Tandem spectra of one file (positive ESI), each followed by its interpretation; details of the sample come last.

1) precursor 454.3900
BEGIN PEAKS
57.0702,0.053 C4H9+
60.0811,0.116 C3H10N+
71.0857,0.054 C5H11+
81.0706,0.040 C6H9+
85.0284,1.000 C4H5O2+
86.0326,0.047
89.0597,0.071
95.0863,0.048 C7H11+
184.0734,0.152 C9H12O4+•
454.3889,0.435 precursor
END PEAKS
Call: [M+H]+ of CAR 20:1, C27H51NO4 (rule-based lipid annotation). tR 318 s.

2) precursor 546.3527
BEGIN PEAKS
86.0964,0.171 C5H12N+
104.1069,1.000 C5H14NO+
105.1102,0.055
146.9818,0.179 C2H5NaO4P+
341.3046,0.055 C21H41O3+
487.2795,0.311 C23H45NaO7P+ (C3H9N lost)
488.2832,0.092
546.3534,0.082 precursor
END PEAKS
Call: Composition C26H54NNaO7P+; not identified further. (p = 1.00). tR 320 s.

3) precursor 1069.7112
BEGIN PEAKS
86.0964,0.163 C5H12N+
104.1069,1.000 C5H14NO+
105.1102,0.056
146.9817,0.132 C2H5NaO4P+
341.3042,0.048
487.2794,0.265
488.2831,0.071
546.3532,0.259
547.3566,0.081
END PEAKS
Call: Composition C52H108N2NaO14P2+; not identified further. Class: Glycerophospholipids. (p = 0.99). tR 321 s.

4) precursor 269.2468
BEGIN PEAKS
57.0703,1.000 C4H9+
69.0701,0.519 C5H9+
71.0857,0.835 C5H11+
81.0699,0.456 C6H9+
83.0855,0.511 C6H11+
85.1011,0.511 C6H13+
95.0854,0.448 C7H11+
97.1011,0.434 C7H13+
135.1168,0.499 C10H15+
219.2104,0.519 C16H27+ (CH6O2 lost)
END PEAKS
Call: Composition C17H33O2+; not identified further. (p = 1.00). tR 326 s.

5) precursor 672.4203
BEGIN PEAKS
67.0544,0.097 C5H7+
86.0964,0.763 C5H12N+
109.1011,0.181 C8H13+
146.9817,0.786 C2H5NaO4P+
184.0732,0.195
489.3547,1.000
490.3581,0.358
613.3465,0.490 C30H55NaO9P+ (C3H9N lost)
614.3496,0.194
672.4205,0.138 precursor
END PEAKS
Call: Lipid PC 25:1;O (C33H64NO9P, [M+Na]+); chains and positions are not fixed. (p = 0.94). tR 327 s.

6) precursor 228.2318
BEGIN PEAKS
55.0546,0.103 C4H7+
57.0703,0.081 C4H9+
69.0701,0.178 C5H9+
70.0653,0.156 C4H8N+
83.0856,0.139 C6H11+
84.0808,0.185 C5H10N+
97.1012,0.084 C7H13+
119.9752,0.049
163.9648,0.070
228.2319,1.000 precursor
END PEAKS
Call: Composition C14H30NO+; not identified further. (p = 1.00). tR 336 s.

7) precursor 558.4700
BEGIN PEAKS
69.0701,0.438 C5H9+
81.0699,0.508 C6H9+
83.0855,0.597 C6H11+
95.0854,0.568 C7H11+
97.1011,0.639 C7H13+
109.1011,0.415 C8H13+
245.2258,0.396 C18H29+
263.2362,0.522 C18H31O+
281.2466,0.580 C18H33O2+
299.2570,1.000 C18H35O3+
END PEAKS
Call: C32H64NO6+; most likely C32H60O6 as [M+NH4]+. No structure assigned. (p = 0.93). tR 342 s.

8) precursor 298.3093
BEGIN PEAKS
57.0703,0.452 C4H9+
67.0545,0.194 C5H7+
69.0701,0.366 C5H9+
71.0857,0.416 C5H11+
81.0699,0.460 C6H9+
83.0855,0.444 C6H11+
95.0854,0.423 C7H11+
97.1011,0.383 C7H13+
109.1012,0.281 C8H13+
298.3096,1.000 precursor
END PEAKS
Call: Composition C19H40NO+; not identified further. (p = 0.99). tR 355 s.

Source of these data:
Organism: Homo sapiens
MS platform: Q Exactive
Preparation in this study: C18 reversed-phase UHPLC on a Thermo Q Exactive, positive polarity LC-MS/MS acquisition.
Method: C18 RP-UHPLC, positive mode, Q Exactive
Material: blood plasma
Project: ONR HumanStudy
Keywords: Sleep
